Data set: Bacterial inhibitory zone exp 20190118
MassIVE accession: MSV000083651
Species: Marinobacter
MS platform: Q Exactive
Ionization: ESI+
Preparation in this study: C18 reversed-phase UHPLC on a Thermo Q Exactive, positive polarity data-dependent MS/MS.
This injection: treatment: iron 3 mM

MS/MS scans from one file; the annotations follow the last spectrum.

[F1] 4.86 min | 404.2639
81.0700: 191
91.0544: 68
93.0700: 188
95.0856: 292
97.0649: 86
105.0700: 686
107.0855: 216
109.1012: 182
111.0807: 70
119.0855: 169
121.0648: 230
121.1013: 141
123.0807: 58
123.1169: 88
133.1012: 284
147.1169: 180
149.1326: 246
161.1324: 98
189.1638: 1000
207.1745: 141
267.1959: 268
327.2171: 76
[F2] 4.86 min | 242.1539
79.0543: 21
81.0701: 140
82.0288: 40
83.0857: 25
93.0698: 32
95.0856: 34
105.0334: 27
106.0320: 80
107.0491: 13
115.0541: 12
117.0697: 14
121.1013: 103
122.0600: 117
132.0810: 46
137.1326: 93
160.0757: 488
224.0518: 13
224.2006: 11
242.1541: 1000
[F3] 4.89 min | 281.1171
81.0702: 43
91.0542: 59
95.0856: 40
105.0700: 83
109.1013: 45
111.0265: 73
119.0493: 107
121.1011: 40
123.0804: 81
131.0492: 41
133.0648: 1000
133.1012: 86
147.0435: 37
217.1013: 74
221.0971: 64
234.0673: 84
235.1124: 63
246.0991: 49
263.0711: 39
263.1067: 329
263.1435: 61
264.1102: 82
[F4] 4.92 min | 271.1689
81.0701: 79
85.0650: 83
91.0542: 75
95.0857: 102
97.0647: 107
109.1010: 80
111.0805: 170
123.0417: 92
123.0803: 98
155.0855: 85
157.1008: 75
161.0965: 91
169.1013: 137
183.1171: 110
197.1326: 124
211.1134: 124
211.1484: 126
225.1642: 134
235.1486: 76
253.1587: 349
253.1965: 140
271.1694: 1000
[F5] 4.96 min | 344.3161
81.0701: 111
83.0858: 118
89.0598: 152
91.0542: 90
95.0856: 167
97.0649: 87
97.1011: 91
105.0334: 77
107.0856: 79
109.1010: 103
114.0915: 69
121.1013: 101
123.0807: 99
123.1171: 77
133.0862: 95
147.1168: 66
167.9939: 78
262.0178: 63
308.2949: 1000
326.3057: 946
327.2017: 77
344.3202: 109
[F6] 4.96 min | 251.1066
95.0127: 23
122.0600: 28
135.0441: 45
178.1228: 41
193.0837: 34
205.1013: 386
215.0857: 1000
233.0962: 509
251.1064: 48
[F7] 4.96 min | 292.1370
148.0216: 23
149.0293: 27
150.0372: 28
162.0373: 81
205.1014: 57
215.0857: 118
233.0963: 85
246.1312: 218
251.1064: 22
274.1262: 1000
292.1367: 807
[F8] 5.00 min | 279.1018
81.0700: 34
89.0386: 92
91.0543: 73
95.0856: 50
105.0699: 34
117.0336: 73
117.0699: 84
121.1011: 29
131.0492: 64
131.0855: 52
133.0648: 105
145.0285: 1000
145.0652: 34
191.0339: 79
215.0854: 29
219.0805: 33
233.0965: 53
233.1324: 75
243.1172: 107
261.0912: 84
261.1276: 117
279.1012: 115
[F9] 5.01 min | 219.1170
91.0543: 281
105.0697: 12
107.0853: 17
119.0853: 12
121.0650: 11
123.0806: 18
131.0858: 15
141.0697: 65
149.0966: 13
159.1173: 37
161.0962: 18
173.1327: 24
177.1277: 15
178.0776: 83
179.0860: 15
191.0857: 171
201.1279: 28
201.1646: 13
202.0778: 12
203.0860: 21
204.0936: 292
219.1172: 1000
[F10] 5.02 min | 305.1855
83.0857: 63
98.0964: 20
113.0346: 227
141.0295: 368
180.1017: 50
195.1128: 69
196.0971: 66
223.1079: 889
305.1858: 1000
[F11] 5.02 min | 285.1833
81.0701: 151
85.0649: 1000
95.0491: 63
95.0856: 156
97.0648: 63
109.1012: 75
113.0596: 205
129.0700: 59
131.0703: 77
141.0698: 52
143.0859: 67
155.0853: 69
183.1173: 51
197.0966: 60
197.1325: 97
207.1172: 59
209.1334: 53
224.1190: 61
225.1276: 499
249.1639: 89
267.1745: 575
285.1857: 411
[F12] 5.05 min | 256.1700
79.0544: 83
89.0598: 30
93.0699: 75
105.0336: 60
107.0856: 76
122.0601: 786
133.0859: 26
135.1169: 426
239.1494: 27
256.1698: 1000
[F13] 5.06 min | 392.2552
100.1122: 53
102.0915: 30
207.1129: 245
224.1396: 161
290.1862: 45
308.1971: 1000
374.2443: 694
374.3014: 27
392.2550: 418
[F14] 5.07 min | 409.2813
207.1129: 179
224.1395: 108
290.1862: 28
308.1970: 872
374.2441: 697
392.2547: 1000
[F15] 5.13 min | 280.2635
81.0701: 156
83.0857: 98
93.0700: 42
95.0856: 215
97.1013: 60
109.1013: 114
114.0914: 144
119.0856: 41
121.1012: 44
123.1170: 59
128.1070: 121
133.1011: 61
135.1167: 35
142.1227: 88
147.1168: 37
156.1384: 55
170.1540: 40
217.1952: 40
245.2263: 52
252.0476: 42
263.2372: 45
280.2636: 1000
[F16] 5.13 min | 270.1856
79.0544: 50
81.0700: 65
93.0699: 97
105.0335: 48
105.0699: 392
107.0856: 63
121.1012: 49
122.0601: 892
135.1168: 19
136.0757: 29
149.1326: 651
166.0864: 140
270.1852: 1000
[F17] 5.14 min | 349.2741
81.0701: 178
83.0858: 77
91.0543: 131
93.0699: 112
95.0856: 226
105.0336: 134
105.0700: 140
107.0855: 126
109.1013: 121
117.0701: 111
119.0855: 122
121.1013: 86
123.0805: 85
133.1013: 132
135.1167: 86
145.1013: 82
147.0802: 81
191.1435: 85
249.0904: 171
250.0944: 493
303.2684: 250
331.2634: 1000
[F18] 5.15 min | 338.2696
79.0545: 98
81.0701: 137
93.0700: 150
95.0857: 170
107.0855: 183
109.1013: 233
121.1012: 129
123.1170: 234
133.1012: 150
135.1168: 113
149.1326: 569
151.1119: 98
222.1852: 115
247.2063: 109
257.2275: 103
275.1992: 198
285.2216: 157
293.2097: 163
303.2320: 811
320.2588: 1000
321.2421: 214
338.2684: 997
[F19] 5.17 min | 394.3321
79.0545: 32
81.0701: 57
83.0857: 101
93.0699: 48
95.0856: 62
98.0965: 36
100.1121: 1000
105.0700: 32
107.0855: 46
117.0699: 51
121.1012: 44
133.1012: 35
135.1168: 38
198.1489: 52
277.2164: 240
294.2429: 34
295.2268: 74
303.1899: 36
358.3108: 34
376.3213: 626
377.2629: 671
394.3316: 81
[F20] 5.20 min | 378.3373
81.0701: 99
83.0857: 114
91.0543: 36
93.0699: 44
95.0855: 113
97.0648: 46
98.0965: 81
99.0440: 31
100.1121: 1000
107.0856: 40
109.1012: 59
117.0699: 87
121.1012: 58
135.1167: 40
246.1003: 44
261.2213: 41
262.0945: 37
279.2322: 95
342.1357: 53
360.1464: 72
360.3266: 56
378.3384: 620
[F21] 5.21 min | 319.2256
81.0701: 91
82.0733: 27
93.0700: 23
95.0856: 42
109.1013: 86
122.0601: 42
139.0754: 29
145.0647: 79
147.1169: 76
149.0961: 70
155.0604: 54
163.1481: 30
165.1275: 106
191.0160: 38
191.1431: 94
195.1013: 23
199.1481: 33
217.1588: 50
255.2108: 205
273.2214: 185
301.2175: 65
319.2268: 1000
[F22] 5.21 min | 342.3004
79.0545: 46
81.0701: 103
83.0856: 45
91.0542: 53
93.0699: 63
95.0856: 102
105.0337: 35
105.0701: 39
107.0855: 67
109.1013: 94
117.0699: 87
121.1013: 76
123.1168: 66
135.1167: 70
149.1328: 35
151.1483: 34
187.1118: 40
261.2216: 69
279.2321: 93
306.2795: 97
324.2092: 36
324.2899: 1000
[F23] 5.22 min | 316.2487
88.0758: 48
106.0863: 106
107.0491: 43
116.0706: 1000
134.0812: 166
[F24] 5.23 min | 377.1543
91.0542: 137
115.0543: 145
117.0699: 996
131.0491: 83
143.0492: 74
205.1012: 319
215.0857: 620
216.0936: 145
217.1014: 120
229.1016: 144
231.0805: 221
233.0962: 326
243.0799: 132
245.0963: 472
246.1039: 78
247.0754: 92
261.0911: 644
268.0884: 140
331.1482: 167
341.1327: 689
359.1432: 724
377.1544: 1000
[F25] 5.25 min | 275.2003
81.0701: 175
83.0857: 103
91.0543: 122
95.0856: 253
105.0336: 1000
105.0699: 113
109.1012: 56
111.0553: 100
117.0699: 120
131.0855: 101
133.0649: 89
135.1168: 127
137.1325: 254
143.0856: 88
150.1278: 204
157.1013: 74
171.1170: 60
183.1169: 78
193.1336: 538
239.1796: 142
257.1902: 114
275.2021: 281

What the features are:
F1 (404.2639): Likely formula C20H34O7 ([M+NH4]+, ion C20H38NO7+). (p = 0.97).
Peaks:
- 327.2171 = C18H31O5+ (C2H7NO2 lost)
- 267.1959 = C16H27O3+
- 207.1745 = C14H23O+
- 189.1638 = C14H21+
- 161.1324 = C12H17+
- 149.1326 = C11H17+
- 147.1169 = C11H15+
- 133.1012 = C10H13+
- 123.1169 = C9H15+
- 121.1013 = C9H13+
- 121.0648 = C8H9O+
- 119.0855 = C9H11+
- 111.0807 = C7H11O+
- 109.1012 = C8H13+
- 107.0855 = C8H11+
- 105.0700 = C8H9+
- 97.0649 = C6H9O+
- 95.0856 = C7H11+
- 93.0700 = C7H9+
- 91.0544 = C7H7+
- 81.0700 = C6H9+
F2 (242.1539): Ion formula C16H20NO+; adduct and structure open.
Peaks:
- 242.1541 = precursor
- 160.0757 = C10H10NO+ (C6H10 lost)
- 137.1326 = C10H17+
- 132.0810 = C9H10N+
- 122.0600 = C7H8NO+
- 121.1013 = C9H13+
- 105.0334 = C7H5O+
- 95.0856 = C7H11+
- 93.0698 = C7H9+
- 83.0857 = C6H11+
- 82.0288 = C4H4NO+
- 81.0701 = C6H9+
- 79.0543 = C6H7+
F3 (281.1171): Ion formula C18H17O3+; adduct and structure open.
Peaks:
- 263.1067 = C18H15O2+ (H2O lost)
- 235.1124 = C17H15O+ (CH2O2 lost)
- 221.0971 = C16H13O+ (C2H4O2 lost)
- 217.1013 = C17H13+ (CH2O2 + H2O lost)
- 133.1012 = C10H13+
- 133.0648 = C9H9O+
- 131.0492 = C9H7O+
- 119.0493 = C8H7O+
- 105.0700 = C8H9+
- 95.0856 = C7H11+
- 91.0542 = C7H7+
- 81.0702 = C6H9+
F4 (271.1689): Ion formula C18H23O2+; adduct and structure open.
Peaks:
- 271.1694 = precursor
- 253.1587 = C18H21O+ (H2O lost)
- 235.1486 = C18H19+ (2 H2O lost)
- 225.1642 = C17H21+ (CH2O2 lost)
- 211.1484 = C16H19+ (C2H4O2 lost)
- 197.1326 = C15H17+ (C3H6O2 lost)
- 183.1171 = C14H15+ (C4H8O2 lost)
- 169.1013 = C13H13+
- 161.0965 = C11H13O+
- 157.1008 = C12H13+
- 155.0855 = C12H11+
- 111.0805 = C7H11O+
- 109.1010 = C8H13+
- 97.0647 = C6H9O+
- 95.0857 = C7H11+
- 91.0542 = C7H7+
- 85.0650 = C5H9O+
- 81.0701 = C6H9+
F5 (344.3161): Likely formula C20H41NO3 ([M+H]+, ion C20H42NO3+).
Peaks:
- 344.3202 = precursor
- 326.3057 = C20H40NO2+ (H2O lost)
- 308.2949 = C20H38NO+ (2 H2O lost)
- 147.1168 = C11H15+
- 123.1171 = C9H15+
- 121.1013 = C9H13+
- 114.0915 = C6H12NO+
- 109.1010 = C8H13+
- 107.0856 = C8H11+
- 97.1011 = C7H13+
- 97.0649 = C6H9O+
- 95.0856 = C7H11+
- 91.0542 = C7H7+
- 83.0858 = C6H11+
- 81.0701 = C6H9+
F6 (251.1066): Ion formula C17H15O2+; adduct and structure open. (p = 0.98).
Peaks:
- 251.1064 = precursor
- 233.0962 = C17H13O+ (H2O lost)
- 215.0857 = C17H11+ (2 H2O lost)
- 205.1013 = C16H13+ (CH2O2 lost)
- 135.0441 = C8H7O2+
F7 (292.1370): Likely formula C16H21NO2S ([M+H]+, ion C16H22NO2S+). Likely class: Benzothiazoles. (p = 0.99).
Peaks:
- 292.1367 = precursor
- 274.1262 = C16H20NOS+ (H2O lost)
- 246.1312 = C15H20NS+ (CH2O2 lost)
- 205.1014 = C16H13+ (H9NO2S lost)
- 162.0373 = C9H8NS+
Candidates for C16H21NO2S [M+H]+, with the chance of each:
- O=C(O)CCCCCCCCc1nc2ccccc2s1 (in silico) (0.22)
- something else (0.78)
F8 (279.1018): Ion formula C18H15O3+; adduct and structure open.
Peaks:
- 279.1012 = precursor
- 261.0912 = C18H13O2+ (H2O lost)
- 233.0965 = C17H13O+ (CH2O2 lost)
- 145.0285 = C9H5O2+
- 133.0648 = C9H9O+
- 131.0855 = C10H11+
- 131.0492 = C9H7O+
- 117.0699 = C9H9+
- 117.0336 = C8H5O+
- 91.0543 = C7H7+
- 89.0386 = C7H5+
F9 (219.1170): Tentative composition C17H15+.
Peaks:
- 219.1172 = precursor
- 204.0936 = C16H12+•
- 203.0860 = C16H11+ (CH4 lost)
- 191.0857 = C15H11+ (C2H4 lost)
- 179.0860 = C14H11+ (C3H4 lost)
- 178.0776 = C14H10+•
- 141.0697 = C11H9+ (C6H6 lost)
- 131.0858 = C10H11+ (C7H4 lost)
- 119.0853 = C9H11+
- 91.0543 = C7H7+
F10 (305.1855): Ion C17H25N2O3+; neutral C17H24N2O3, RDBE 7; structure open.
Peaks:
- 305.1858 = precursor
- 223.1079 = C11H15N2O3+ (C6H10 lost)
- 196.0971 = C10H14NO3+
- 195.1128 = C10H15N2O2+
- 180.1017 = C10H14NO2+
- 141.0295 = C5H5N2O3+
- 113.0346 = C4H5N2O2+
- 83.0857 = C6H11+
F11 (285.1833): Ion formula C19H25O2+; adduct and structure open. (p = 1.00).
Peaks:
- 285.1857 = precursor
- 267.1745 = C19H23O+ (H2O lost)
- 249.1639 = C19H21+ (2 H2O lost)
- 225.1276 = C16H17O+ (C3H8O lost)
- 209.1334 = C16H17+ (C3H8O2 lost)
- 207.1172 = C16H15+ (C3H10O2 lost)
- 197.1325 = C15H17+ (C4H8O2 lost)
- 197.0966 = C14H13O+ (C5H12O lost)
- 183.1173 = C14H15+
- 155.0853 = C12H11+
- 143.0859 = C11H11+
- 141.0698 = C11H9+
- 129.0700 = C10H9+
- 113.0596 = C6H9O2+
- 109.1012 = C8H13+
- 97.0648 = C6H9O+
- 95.0856 = C7H11+
- 95.0491 = C6H7O+
- 85.0649 = C5H9O+
- 81.0701 = C6H9+
F12 (256.1700): Ion formula C17H22NO+; adduct and structure open. Likely class: Benzene and substituted derivatives. (p = 1.00).
Peaks:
- 256.1698 = precursor
- 135.1169 = C10H15+
- 122.0601 = C7H8NO+
- 107.0856 = C8H11+
- 105.0336 = C7H5O+
- 93.0699 = C7H9+
- 79.0544 = C6H7+
F13 (392.2552): Likely formula C21H33N3O4 ([M+H]+, ion C21H34N3O4+). Likely class: Benzene and substituted derivatives.
Peaks:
- 392.2550 = precursor
- 374.2443 = C21H32N3O3+ (H2O lost)
- 308.1971 = C16H26N3O3+ (C5H8O lost)
- 290.1862 = C16H24N3O2+
- 224.1396 = C11H18N3O2+
- 207.1129 = C11H15N2O2+
- 100.1122 = C6H14N+
Candidates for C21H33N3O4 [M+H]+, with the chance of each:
- CC(C)(C)C(=O)Nc1cc(NC(=O)C(C)(C)C)c(O)c(NC(=O)C(C)(C)C)c1 (in silico) (0.04)
- CC(C)CC(=O)Nc1cc(NC(=O)CC(C)C)c(O)c(NC(=O)CC(C)C)c1 (in silico) (0.04)
- CCCCC(=O)Nc1cc(NC(=O)CCCC)c(O)c(NC(=O)CCCC)c1 (in silico) (0.03)
- something else (0.89)
F14 (409.2813): Tentative composition C21H37N4O4+. (p = 0.89).
Peaks:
- 392.2547 = C21H34N3O4+ (NH3 lost)
- 374.2441 = C21H32N3O3+ (H2O + NH3 lost)
- 308.1970 = C16H26N3O3+
- 224.1395 = C11H18N3O2+
- 207.1129 = C11H15N2O2+
Candidates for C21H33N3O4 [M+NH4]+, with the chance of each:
- CC(C)(C)C(=O)Nc1cc(NC(=O)C(C)(C)C)c(O)c(NC(=O)C(C)(C)C)c1 (in silico) (0.17)
- something else (0.83)
F15 (280.2635): Ion formula C18H34NO+; adduct and structure open.
Peaks:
- 280.2636 = precursor
- 263.2372 = C18H31O+ (NH3 lost)
- 245.2263 = C18H29+ (H2O + NH3 lost)
- 217.1952 = C16H25+ (C2H9NO lost)
- 170.1540 = C10H20NO+
- 156.1384 = C9H18NO+
- 147.1168 = C11H15+
- 142.1227 = C8H16NO+
- 135.1167 = C10H15+
- 133.1011 = C10H13+
- 128.1070 = C7H14NO+
- 123.1170 = C9H15+
- 121.1012 = C9H13+
- 119.0856 = C9H11+
- 114.0914 = C6H12NO+
- 109.1013 = C8H13+
- 97.1013 = C7H13+
- 95.0856 = C7H11+
- 93.0700 = C7H9+
- 83.0857 = C6H11+
- 81.0701 = C6H9+
F16 (270.1856): Likely formula C18H23NO ([M+H]+, ion C18H24NO+). (p = 0.99).
Peaks:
- 270.1852 = precursor
- 149.1326 = C11H17+
- 122.0601 = C7H8NO+
- 121.1012 = C9H13+
- 107.0856 = C8H11+
- 105.0699 = C8H9+
- 105.0335 = C7H5O+
- 93.0699 = C7H9+
- 81.0700 = C6H9+
- 79.0544 = C6H7+
F17 (349.2741): Ion formula C22H37O3+; adduct and structure open.
Peaks:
- 331.2634 = C22H35O2+ (H2O lost)
- 303.2684 = C21H35O+ (CH2O2 lost)
- 191.1435 = C13H19O+
- 147.0802 = C10H11O+
- 145.1013 = C11H13+
- 135.1167 = C10H15+
- 133.1013 = C10H13+
- 121.1013 = C9H13+
- 119.0855 = C9H11+
- 117.0701 = C9H9+
- 109.1013 = C8H13+
- 107.0855 = C8H11+
- 105.0700 = C8H9+
- 105.0336 = C7H5O+
- 95.0856 = C7H11+
- 93.0699 = C7H9+
- 91.0543 = C7H7+
- 83.0858 = C6H11+
- 81.0701 = C6H9+
Candidates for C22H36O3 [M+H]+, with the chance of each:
- CC=Cc1oc(CCCCCCCCCCCCC(=O)O)c(C)c1C (in silico) (0.06)
- CCCC=Cc1oc(CCCCCCCCCCC(=O)O)c(C)c1C (0.06)
- something else (0.88)
F18 (338.2696): Ion formula C20H36NO3+; adduct and structure open.
Peaks:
- 338.2684 = precursor
- 321.2421 = C20H33O3+ (NH3 lost)
- 320.2588 = C20H34NO2+ (H2O lost)
- 303.2320 = C20H31O2+ (H2O + NH3 lost)
- 293.2097 = C18H29O3+ (C2H7N lost)
- 285.2216 = C20H29O+ (2 H2O + NH3 lost)
- 257.2275 = C19H29+ (CH7NO3 lost)
- 247.2063 = C17H27O+ (C3H9NO2 lost)
- 222.1852 = C14H24NO+
- 151.1119 = C10H15O+
- 149.1326 = C11H17+
- 135.1168 = C10H15+
- 133.1012 = C10H13+
- 123.1170 = C9H15+
- 121.1012 = C9H13+
- 109.1013 = C8H13+
- 107.0855 = C8H11+
- 95.0857 = C7H11+
- 93.0700 = C7H9+
- 81.0701 = C6H9+
- 79.0545 = C6H7+
F19 (394.3321): Likely formula C24H43NO3 ([M+H]+, ion C24H44NO3+). (p = 0.95).
Peaks:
- 394.3316 = precursor
- 376.3213 = C24H42NO2+ (H2O lost)
- 295.2268 = C18H31O3+ (C6H13N lost)
- 277.2164 = C18H29O2+
- 198.1489 = C11H20NO2+
- 121.1012 = C9H13+
- 117.0699 = C9H9+
- 107.0855 = C8H11+
- 100.1121 = C6H14N+
- 95.0856 = C7H11+
- 93.0699 = C7H9+
- 83.0857 = C6H11+
- 81.0701 = C6H9+
F20 (378.3373): Likely formula C24H43NO2 ([M+H]+, ion C24H44NO2+). (p = 0.86).
Peaks:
- 378.3384 = precursor
- 360.3266 = C24H42NO+ (H2O lost)
- 279.2322 = C18H31O2+ (C6H13N lost)
- 261.2213 = C18H29O+
- 135.1167 = C10H15+
- 121.1012 = C9H13+
- 117.0699 = C9H9+
- 109.1012 = C8H13+
- 107.0856 = C8H11+
- 100.1121 = C6H14N+
- 98.0965 = C6H12N+
- 97.0648 = C6H9O+
- 95.0855 = C7H11+
- 93.0699 = C7H9+
- 83.0857 = C6H11+
- 81.0701 = C6H9+
F21 (319.2256): Likely formula C20H30O3 ([M+H]+, ion C20H31O3+). Likely class: Prenol lipids. (p = 0.91).
Peaks:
- 319.2268 = precursor
- 301.2175 = C20H29O2+ (H2O lost)
- 273.2214 = C19H29O+ (CH2O2 lost)
- 255.2108 = C19H27+ (CH2O2 + H2O lost)
- 217.1588 = C15H21O+
- 199.1481 = C15H19+
- 195.1013 = C11H15O3+
- 191.1431 = C13H19O+
- 165.1275 = C11H17O+
- 163.1481 = C12H19+
- 149.0961 = C10H13O+
- 147.1169 = C11H15+
- 145.0647 = C10H9O+
- 139.0754 = C8H11O2+
- 109.1013 = C8H13+
- 95.0856 = C7H11+
- 93.0700 = C7H9+
- 81.0701 = C6H9+
F22 (342.3004): Ion formula C20H40NO3+; adduct and structure open. (p = 1.00).
Peaks:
- 324.2899 = C20H38NO2+ (H2O lost)
- 306.2795 = C20H36NO+ (2 H2O lost)
- 279.2321 = C18H31O2+ (C2H9NO lost)
- 261.2216 = C18H29O+ (C2H11NO2 lost)
- 135.1167 = C10H15+
- 123.1168 = C9H15+
- 121.1013 = C9H13+
- 117.0699 = C9H9+
- 109.1013 = C8H13+
- 107.0855 = C8H11+
- 95.0856 = C7H11+
- 93.0699 = C7H9+
- 91.0542 = C7H7+
- 83.0856 = C6H11+
- 81.0701 = C6H9+
- 79.0545 = C6H7+
F23 (316.2487): Ion formula C17H34NO4+; adduct and structure open. Likely class: Fatty Acyls. (p = 1.00).
Peaks:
- 134.0812 = C5H12NO3+
- 116.0706 = C5H10NO2+
- 107.0491 = C7H7O+
- 106.0863 = C4H12NO2+
- 88.0758 = C4H10NO+
F24 (377.1543): Ion formula C27H21O2+; adduct and structure open. (p = 0.97).
Peaks:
- 377.1544 = precursor
- 359.1432 = C27H19O+ (H2O lost)
- 341.1327 = C27H17+ (2 H2O lost)
- 331.1482 = C26H19+ (CH2O2 lost)
- 268.0884 = C20H12O+•
- 261.0911 = C18H13O2+
- 247.0754 = C17H11O2+
- 245.0963 = C18H13O+
- 243.0799 = C18H11O+
- 233.0962 = C17H13O+
- 231.0805 = C17H11O+
- 229.1016 = C18H13+
- 217.1014 = C17H13+
- 216.0936 = C17H12+•
- 215.0857 = C17H11+
- 205.1012 = C16H13+
- 143.0492 = C10H7O+
- 131.0491 = C9H7O+
- 117.0699 = C9H9+
- 115.0543 = C9H7+
- 91.0542 = C7H7+
F25 (275.2003): Ion formula C18H27O2+; adduct and structure open. (p = 0.99).
Peaks:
- 275.2021 = precursor
- 257.1902 = C18H25O+ (H2O lost)
- 239.1796 = C18H23+ (2 H2O lost)
- 171.1170 = C13H15+
- 157.1013 = C12H13+
- 143.0856 = C11H11+
- 137.1325 = C10H17+
- 135.1168 = C10H15+
- 133.0649 = C9H9O+
- 131.0855 = C10H11+
- 117.0699 = C9H9+
- 109.1012 = C8H13+
- 105.0699 = C8H9+
- 105.0336 = C7H5O+
- 95.0856 = C7H11+
- 91.0543 = C7H7+
- 83.0857 = C6H11+
- 81.0701 = C6H9+
